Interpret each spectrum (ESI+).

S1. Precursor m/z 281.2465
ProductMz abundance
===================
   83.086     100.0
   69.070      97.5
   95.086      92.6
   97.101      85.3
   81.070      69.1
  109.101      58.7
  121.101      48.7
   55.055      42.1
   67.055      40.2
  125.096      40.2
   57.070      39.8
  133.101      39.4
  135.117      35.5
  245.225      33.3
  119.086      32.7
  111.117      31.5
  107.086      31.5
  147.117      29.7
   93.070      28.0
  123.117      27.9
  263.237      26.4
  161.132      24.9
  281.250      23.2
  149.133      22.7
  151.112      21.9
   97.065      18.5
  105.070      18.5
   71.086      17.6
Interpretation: Composition C18H33O2+; not identified further. Likely class: Fatty Acyls. Elutes at 307 s.
Assigned peaks: 55.055 C4H7+ | 57.070 C4H9+ | 67.055 C5H7+ | 69.070 C5H9+ | 71.086 C5H11+ | 81.070 C6H9+ | 83.086 C6H11+ | 93.070 C7H9+ | 95.086 C7H11+ | 97.065 C6H9O+ | 97.101 C7H13+ | 105.070 C8H9+ | 107.086 C8H11+ | 109.101 C8H13+ | 111.117 C8H15+ | 119.086 C9H11+ | 125.096 C8H13O+ | 149.133 C11H17+ | 151.112 C10H15O+ | 245.225 C18H29+ | 263.237 C18H31O+ | 281.250 C18H33O2+ precursor

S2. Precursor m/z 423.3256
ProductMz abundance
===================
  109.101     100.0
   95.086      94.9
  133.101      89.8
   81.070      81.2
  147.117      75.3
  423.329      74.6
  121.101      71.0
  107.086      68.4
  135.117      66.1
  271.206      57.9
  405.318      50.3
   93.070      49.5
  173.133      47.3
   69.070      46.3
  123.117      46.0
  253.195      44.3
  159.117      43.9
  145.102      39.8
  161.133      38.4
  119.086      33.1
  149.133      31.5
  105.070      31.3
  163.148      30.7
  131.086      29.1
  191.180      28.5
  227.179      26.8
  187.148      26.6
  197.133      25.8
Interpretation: Unassigned. Elutes at 325 s.

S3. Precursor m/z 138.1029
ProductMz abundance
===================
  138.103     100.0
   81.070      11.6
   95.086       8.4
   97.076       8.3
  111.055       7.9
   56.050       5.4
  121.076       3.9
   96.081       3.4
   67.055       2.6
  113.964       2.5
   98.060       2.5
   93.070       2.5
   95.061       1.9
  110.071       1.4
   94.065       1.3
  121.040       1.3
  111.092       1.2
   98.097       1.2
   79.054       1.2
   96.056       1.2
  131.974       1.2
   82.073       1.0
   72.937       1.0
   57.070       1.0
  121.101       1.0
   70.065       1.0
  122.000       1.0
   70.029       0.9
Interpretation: Composition C7H12N3+; not identified further. Elutes at 343 s.
Assigned peaks: 56.050 C3H6N+ | 57.070 C4H9+ | 67.055 C5H7+ | 70.065 C4H8N+ | 79.054 C6H7+ | 81.070 C6H9+ | 94.065 C6H8N+ | 95.061 C5H7N2+ | 96.056 C4H6N3+ | 96.081 C6H10N+ | 97.076 C5H9N2+ | 98.097 C6H12N+ | 110.071 C5H8N3+ | 111.092 C6H11N2+ | 121.076 C7H9N2+ | 138.103 C7H12N3+ precursor

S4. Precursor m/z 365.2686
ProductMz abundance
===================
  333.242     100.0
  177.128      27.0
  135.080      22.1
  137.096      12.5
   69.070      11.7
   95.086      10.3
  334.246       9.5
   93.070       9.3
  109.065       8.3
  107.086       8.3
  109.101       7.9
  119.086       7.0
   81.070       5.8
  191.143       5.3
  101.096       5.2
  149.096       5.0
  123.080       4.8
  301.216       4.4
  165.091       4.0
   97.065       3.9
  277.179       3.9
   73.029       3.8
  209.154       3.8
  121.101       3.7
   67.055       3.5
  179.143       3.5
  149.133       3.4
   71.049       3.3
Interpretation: Ion C22H37O4+, likely [M+H]+ of C22H36O4; structure open. Elutes at 320 s.
Assigned peaks: 69.070 C5H9+ | 81.070 C6H9+ | 93.070 C7H9+ | 95.086 C7H11+ | 101.096 C6H13O+ | 107.086 C8H11+ | 109.065 C7H9O+ | 109.101 C8H13+ | 119.086 C9H11+ | 123.080 C8H11O+ | 135.080 C9H11O+ | 137.096 C9H13O+ | 149.096 C10H13O+ | 177.128 C12H17O+ | 191.143 C13H19O+ | 301.216 C20H29O2+ | 333.242 C21H33O3+

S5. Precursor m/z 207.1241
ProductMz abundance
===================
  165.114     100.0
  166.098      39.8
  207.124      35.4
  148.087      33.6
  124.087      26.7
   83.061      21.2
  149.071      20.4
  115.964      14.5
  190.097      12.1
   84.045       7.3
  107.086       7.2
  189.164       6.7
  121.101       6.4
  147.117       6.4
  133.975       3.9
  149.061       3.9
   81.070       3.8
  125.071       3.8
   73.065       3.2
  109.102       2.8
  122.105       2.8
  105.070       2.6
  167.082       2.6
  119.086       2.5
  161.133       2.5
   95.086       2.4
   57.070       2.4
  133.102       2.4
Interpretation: Composition C10H15N4O+; not identified further. Elutes at 350 s.
Assigned peaks: 83.061 C4H7N2+ | 84.045 C4H6NO+ | 107.086 C8H11+ | 124.087 C6H10N3+ | 148.087 C8H10N3+ | 149.071 C8H9N2O+ | 165.114 C8H13N4+ | 166.098 C8H12N3O+ | 190.097 C10H12N3O+ | 207.124 C10H15N4O+ precursor

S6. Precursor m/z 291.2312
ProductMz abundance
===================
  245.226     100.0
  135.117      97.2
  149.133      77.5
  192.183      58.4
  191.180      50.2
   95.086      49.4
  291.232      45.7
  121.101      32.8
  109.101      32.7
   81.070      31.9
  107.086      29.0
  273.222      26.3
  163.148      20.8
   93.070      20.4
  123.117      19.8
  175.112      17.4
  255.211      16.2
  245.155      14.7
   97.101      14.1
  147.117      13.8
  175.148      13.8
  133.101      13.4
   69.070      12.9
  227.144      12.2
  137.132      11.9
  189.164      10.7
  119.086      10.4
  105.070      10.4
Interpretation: Composition C19H31O2+; not identified further. Elutes at 306 s.
Assigned peaks: 69.070 C5H9+ | 81.070 C6H9+ | 93.070 C7H9+ | 95.086 C7H11+ | 97.101 C7H13+ | 105.070 C8H9+ | 107.086 C8H11+ | 109.101 C8H13+ | 119.086 C9H11+ | 137.132 C10H17+ | 149.133 C11H17+ | 163.148 C12H19+ | 175.112 C12H15O+ | 175.148 C13H19+ | 189.164 C14H21+ | 191.180 C14H23+ | 245.226 C18H29+ | 255.211 C19H27+ | 273.222 C19H29O+ | 291.232 C19H31O2+ precursor

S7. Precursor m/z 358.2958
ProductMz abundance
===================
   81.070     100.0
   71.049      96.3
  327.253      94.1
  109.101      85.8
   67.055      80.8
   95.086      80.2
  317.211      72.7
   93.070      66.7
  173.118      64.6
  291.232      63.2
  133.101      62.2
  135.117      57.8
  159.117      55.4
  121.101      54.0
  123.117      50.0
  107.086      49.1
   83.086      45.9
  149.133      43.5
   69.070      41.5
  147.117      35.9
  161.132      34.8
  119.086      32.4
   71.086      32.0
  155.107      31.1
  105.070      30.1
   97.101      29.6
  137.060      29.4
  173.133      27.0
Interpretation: Composition C20H40NO4+; not identified further. Elutes at 314 s.
Assigned peaks: 67.055 C5H7+ | 69.070 C5H9+ | 71.049 C4H7O+ | 71.086 C5H11+ | 81.070 C6H9+ | 83.086 C6H11+ | 93.070 C7H9+ | 95.086 C7H11+ | 97.101 C7H13+ | 105.070 C8H9+ | 107.086 C8H11+ | 109.101 C8H13+ | 119.086 C9H11+ | 137.060 C8H9O2+ | 149.133 C11H17+ | 155.107 C9H15O2+ | 161.132 C12H17+ | 291.232 C19H31O2+ | 327.253 C19H35O4+

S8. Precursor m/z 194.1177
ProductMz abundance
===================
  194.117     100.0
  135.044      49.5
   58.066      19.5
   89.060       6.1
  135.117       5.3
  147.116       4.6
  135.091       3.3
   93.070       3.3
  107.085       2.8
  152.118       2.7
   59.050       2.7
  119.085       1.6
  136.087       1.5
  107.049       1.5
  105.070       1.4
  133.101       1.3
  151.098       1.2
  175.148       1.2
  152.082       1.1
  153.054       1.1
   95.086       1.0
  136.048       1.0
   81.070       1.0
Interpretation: Composition C11H16NO2+; not identified further. Elutes at 342 s.
Ranked candidates for C11H16NO2 [M]+: 0.15 (4-carboxyphenyl)methyl-trimethylazanium, C[N+](C)(C)Cc1ccc(C(=O)O)cc1 | 0.85 something else
Assigned peaks: 58.066 C3H8N+ | 59.050 C3H7O+ | 93.070 C7H9+ | 107.085 C8H11+ | 135.044 C8H7O2+ | 194.117 C11H16NO2+ precursor

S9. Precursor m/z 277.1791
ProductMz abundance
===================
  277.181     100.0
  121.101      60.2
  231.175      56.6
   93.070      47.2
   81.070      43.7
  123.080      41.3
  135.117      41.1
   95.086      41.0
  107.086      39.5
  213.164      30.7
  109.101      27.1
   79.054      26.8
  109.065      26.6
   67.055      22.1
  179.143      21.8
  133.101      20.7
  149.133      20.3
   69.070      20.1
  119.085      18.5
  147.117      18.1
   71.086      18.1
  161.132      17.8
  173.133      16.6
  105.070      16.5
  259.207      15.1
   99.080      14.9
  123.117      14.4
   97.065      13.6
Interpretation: Composition C17H25O3+; not identified further. Elutes at 307 s.
Ranked candidates for C17H24O3 [M+H]+: 0.10 13-Keto-8(14)-Podocarpen-18-oic acid, CC1(C(=O)O)CCCC2(C)C3CCC(=O)C=C3CCC12 | 0.90 something else
Assigned peaks: 67.055 C5H7+ | 69.070 C5H9+ | 71.086 C5H11+ | 79.054 C6H7+ | 81.070 C6H9+ | 93.070 C7H9+ | 95.086 C7H11+ | 97.065 C6H9O+ | 99.080 C6H11O+ | 105.070 C8H9+ | 107.086 C8H11+ | 109.065 C7H9O+ | 109.101 C8H13+ | 119.085 C9H11+ | 123.080 C8H11O+ | 149.133 C11H17+ | 161.132 C12H17+ | 179.143 C12H19O+ | 213.164 C16H21+ | 231.175 C16H23O+ | 277.181 C17H25O3+ precursor

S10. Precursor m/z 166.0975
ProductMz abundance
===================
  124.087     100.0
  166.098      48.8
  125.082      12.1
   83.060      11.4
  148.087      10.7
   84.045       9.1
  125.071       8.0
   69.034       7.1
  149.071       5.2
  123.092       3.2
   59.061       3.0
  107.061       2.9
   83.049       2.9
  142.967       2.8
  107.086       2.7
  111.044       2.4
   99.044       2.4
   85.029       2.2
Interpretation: Ion C8H12N3O+, likely [M+H]+ of C8H11N3O; structure open. Elutes at 336 s.
Ranked candidates for C8H11N3O [M+H]+: 0.09 N-(2,5-dimethylpyrimidin-4-yl)acetamide, CC(=O)Nc1nc(C)ncc1C (in silico) | 0.04 CC(=O)Nc1cnc(C)nc1C (in silico) | 0.04 CC(=O)Nc1nc(C)cnc1C (in silico) | 0.83 something else
Assigned peaks: 69.034 C4H5O+ | 83.060 C4H7N2+ | 84.045 C4H6NO+ | 124.087 C6H10N3+ | 125.071 C6H9N2O+ | 148.087 C8H10N3+ | 149.071 C8H9N2O+ | 166.098 C8H12N3O+ precursor

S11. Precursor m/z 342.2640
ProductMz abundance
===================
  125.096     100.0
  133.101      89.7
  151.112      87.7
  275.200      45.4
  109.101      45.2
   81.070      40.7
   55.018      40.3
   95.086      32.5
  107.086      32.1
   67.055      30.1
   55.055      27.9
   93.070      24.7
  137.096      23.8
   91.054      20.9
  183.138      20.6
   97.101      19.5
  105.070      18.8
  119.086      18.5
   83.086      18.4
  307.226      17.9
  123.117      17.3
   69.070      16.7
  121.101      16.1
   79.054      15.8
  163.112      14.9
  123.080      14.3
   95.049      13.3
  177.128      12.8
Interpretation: Composition C19H36NO4+; not identified further. Elutes at 302 s.
Assigned peaks: 55.018 C3H3O+ | 55.055 C4H7+ | 67.055 C5H7+ | 69.070 C5H9+ | 79.054 C6H7+ | 81.070 C6H9+ | 83.086 C6H11+ | 91.054 C7H7+ | 93.070 C7H9+ | 95.049 C6H7O+ | 95.086 C7H11+ | 97.101 C7H13+ | 105.070 C8H9+ | 107.086 C8H11+ | 109.101 C8H13+ | 119.086 C9H11+ | 123.080 C8H11O+ | 125.096 C8H13O+ | 137.096 C9H13O+ | 151.112 C10H15O+ | 163.112 C11H15O+ | 177.128 C12H17O+ | 183.138 C11H19O2+ | 275.200 C18H27O2+ | 307.226 C19H31O3+

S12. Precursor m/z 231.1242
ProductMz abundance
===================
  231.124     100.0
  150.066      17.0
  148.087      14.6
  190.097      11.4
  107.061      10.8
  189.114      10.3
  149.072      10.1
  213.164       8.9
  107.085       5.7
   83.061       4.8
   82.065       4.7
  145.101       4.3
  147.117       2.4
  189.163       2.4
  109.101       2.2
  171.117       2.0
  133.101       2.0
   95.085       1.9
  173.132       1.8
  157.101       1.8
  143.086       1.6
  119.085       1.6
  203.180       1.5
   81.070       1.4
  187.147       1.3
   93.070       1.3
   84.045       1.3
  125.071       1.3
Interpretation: Composition C12H15N4O+; not identified further. Elutes at 352 s.
Assigned peaks: 81.070 C6H9+ | 82.065 C5H8N+ | 83.061 C4H7N2+ | 84.045 C4H6NO+ | 93.070 C7H9+ | 95.085 C7H11+ | 107.061 C6H7N2+ | 107.085 C8H11+ | 109.101 C8H13+ | 119.085 C9H11+ | 125.071 C6H9N2O+ | 148.087 C8H10N3+ | 149.072 C8H9N2O+ | 150.066 C7H8N3O+ | 189.114 C10H13N4+ | 190.097 C10H12N3O+ | 231.124 C12H15N4O+ precursor

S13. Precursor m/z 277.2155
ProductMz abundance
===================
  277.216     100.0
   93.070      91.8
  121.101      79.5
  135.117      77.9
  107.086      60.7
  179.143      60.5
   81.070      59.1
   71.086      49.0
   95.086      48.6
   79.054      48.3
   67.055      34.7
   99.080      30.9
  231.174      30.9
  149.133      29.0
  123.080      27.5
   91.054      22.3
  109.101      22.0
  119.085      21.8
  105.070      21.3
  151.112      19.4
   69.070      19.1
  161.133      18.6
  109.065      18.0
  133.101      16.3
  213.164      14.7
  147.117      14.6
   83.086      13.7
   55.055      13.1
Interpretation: Composition C18H29O2+; not identified further. Elutes at 308 s.
Assigned peaks: 55.055 C4H7+ | 67.055 C5H7+ | 69.070 C5H9+ | 71.086 C5H11+ | 79.054 C6H7+ | 81.070 C6H9+ | 83.086 C6H11+ | 91.054 C7H7+ | 93.070 C7H9+ | 95.086 C7H11+ | 99.080 C6H11O+ | 105.070 C8H9+ | 107.086 C8H11+ | 109.065 C7H9O+ | 109.101 C8H13+ | 119.085 C9H11+ | 123.080 C8H11O+ | 149.133 C11H17+ | 151.112 C10H15O+ | 161.133 C12H17+ | 179.143 C12H19O+ | 213.164 C16H21+ | 231.174 C16H23O+ | 277.216 C18H29O2+ precursor

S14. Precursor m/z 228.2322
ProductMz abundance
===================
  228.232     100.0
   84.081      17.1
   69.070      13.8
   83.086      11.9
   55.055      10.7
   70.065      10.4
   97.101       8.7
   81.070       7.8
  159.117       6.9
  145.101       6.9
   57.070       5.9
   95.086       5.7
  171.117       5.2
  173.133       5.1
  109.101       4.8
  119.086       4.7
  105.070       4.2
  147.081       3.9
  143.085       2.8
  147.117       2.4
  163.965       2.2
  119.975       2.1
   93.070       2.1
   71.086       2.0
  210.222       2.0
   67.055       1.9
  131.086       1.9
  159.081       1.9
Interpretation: Ion C14H30NO+, likely [M+H]+ of C14H29NO; structure open. Elutes at 323 s.
Assigned peaks: 55.055 C4H7+ | 57.070 C4H9+ | 67.055 C5H7+ | 69.070 C5H9+ | 70.065 C4H8N+ | 71.086 C5H11+ | 81.070 C6H9+ | 83.086 C6H11+ | 84.081 C5H10N+ | 93.070 C7H9+ | 95.086 C7H11+ | 97.101 C7H13+ | 109.101 C8H13+ | 210.222 C14H28N+ | 228.232 C14H30NO+ precursor

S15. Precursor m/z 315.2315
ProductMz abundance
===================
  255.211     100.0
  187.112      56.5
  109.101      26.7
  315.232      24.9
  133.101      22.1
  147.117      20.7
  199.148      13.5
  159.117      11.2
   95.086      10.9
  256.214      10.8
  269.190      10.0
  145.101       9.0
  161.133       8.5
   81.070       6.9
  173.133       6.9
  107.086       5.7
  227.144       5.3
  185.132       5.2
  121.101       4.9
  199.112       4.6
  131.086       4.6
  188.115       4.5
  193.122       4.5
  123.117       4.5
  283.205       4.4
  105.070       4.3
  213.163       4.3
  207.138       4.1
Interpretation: Composition C21H31O2+; not identified further. Elutes at 336 s.
Assigned peaks: 81.070 C6H9+ | 95.086 C7H11+ | 105.070 C8H9+ | 107.086 C8H11+ | 109.101 C8H13+ | 161.133 C12H17+ | 185.132 C14H17+ | 187.112 C13H15O+ | 193.122 C12H17O2+ | 199.112 C14H15O+ | 199.148 C15H19+ | 207.138 C13H19O2+ | 213.163 C16H21+ | 227.144 C16H19O+ | 255.211 C19H27+ | 269.190 C19H25O+ | 283.205 C20H27O+ | 315.232 C21H31O2+ precursor

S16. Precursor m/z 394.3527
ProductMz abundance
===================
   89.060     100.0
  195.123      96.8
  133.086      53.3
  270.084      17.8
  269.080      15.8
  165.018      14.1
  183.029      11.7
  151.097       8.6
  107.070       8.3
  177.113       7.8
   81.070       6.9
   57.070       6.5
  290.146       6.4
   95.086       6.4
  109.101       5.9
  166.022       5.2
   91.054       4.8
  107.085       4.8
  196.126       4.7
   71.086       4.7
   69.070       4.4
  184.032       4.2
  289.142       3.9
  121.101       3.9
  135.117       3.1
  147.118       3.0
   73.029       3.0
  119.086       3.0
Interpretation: Ion C21H48NO5+, likely [M+NH4]+ of C21H44O5; structure open. Elutes at 309 s.
Ranked candidates for C21H44O5 [M+NH4]+: 0.13 2-[2-[2-(2-tridecoxyethoxy)ethoxy]ethoxy]ethanol, CCCCCCCCCCCCCOCCOCCOCCOCCO | 0.06 2-[2-[2-(2-tridecan-7-yloxyethoxy)ethoxy]ethoxy]ethanol, CCCCCCC(CCCCCC)OCCOCCOCCOCCO | 0.04 CCCCCCCCCCCC(C)OCCOCCOCCOCCO (in silico) | 0.77 something else
Assigned peaks: 57.070 C4H9+ | 69.070 C5H9+ | 71.086 C5H11+ | 81.070 C6H9+ | 91.054 C7H7+ | 95.086 C7H11+ | 107.070 C4H11O3+ | 107.085 C8H11+ | 109.101 C8H13+ | 151.097 C6H15O4+ | 195.123 C8H19O5+

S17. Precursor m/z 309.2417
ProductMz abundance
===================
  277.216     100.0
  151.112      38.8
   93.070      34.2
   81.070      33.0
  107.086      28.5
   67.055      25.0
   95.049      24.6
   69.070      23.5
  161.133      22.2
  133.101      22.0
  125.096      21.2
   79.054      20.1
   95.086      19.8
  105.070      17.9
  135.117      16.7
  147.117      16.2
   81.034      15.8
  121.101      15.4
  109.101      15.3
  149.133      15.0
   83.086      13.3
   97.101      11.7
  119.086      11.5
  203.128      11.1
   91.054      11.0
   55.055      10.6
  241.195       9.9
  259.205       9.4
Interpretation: Composition C19H33O3+; not identified further. Elutes at 313 s.
Assigned peaks: 55.055 C4H7+ | 67.055 C5H7+ | 69.070 C5H9+ | 79.054 C6H7+ | 81.034 C5H5O+ | 81.070 C6H9+ | 83.086 C6H11+ | 91.054 C7H7+ | 93.070 C7H9+ | 95.049 C6H7O+ | 95.086 C7H11+ | 97.101 C7H13+ | 105.070 C8H9+ | 107.086 C8H11+ | 109.101 C8H13+ | 119.086 C9H11+ | 125.096 C8H13O+ | 149.133 C11H17+ | 151.112 C10H15O+ | 161.133 C12H17+ | 241.195 C18H25+ | 259.205 C18H27O+ | 277.216 C18H29O2+

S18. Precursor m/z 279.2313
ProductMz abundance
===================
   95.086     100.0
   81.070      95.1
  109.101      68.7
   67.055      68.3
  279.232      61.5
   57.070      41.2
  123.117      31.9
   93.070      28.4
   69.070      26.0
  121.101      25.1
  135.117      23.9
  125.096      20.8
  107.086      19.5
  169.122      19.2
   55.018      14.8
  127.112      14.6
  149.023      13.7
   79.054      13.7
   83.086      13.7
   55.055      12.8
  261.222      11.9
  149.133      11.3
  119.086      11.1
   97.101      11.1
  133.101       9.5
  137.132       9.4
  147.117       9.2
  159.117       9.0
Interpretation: Composition C18H31O2+; not identified further. Elutes at 320 s.
Assigned peaks: 55.018 C3H3O+ | 55.055 C4H7+ | 57.070 C4H9+ | 67.055 C5H7+ | 69.070 C5H9+ | 79.054 C6H7+ | 81.070 C6H9+ | 83.086 C6H11+ | 93.070 C7H9+ | 95.086 C7H11+ | 97.101 C7H13+ | 107.086 C8H11+ | 109.101 C8H13+ | 119.086 C9H11+ | 125.096 C8H13O+ | 127.112 C8H15O+ | 137.132 C10H17+ | 149.133 C11H17+ | 169.122 C10H17O2+ | 261.222 C18H29O+ | 279.232 C18H31O2+ precursor

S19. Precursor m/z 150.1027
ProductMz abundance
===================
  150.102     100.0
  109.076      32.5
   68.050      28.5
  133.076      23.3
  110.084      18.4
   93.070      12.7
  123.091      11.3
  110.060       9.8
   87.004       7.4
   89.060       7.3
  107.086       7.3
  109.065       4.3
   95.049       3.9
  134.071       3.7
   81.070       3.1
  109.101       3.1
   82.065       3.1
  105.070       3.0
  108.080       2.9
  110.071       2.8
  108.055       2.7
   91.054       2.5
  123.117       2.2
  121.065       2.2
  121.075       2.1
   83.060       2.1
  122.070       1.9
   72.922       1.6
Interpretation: Composition C8H12N3+; not identified further. Elutes at 356 s.
Assigned peaks: 68.050 C4H6N+ | 81.070 C6H9+ | 82.065 C5H8N+ | 83.060 C4H7N2+ | 91.054 C7H7+ | 93.070 C7H9+ | 108.055 C5H6N3+ | 108.080 C7H10N+ | 109.076 C6H9N2+ | 110.071 C5H8N3+ | 123.091 C7H11N2+ | 133.076 C8H9N2+ | 134.071 C7H8N3+ | 150.102 C8H12N3+ precursor

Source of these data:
Source given for the study: environmental samples
MS platform: Q Exactive
Preparation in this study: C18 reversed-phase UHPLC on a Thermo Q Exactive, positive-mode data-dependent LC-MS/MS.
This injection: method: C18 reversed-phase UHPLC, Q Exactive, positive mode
Study: EMP 500 Metabolomics
MassIVE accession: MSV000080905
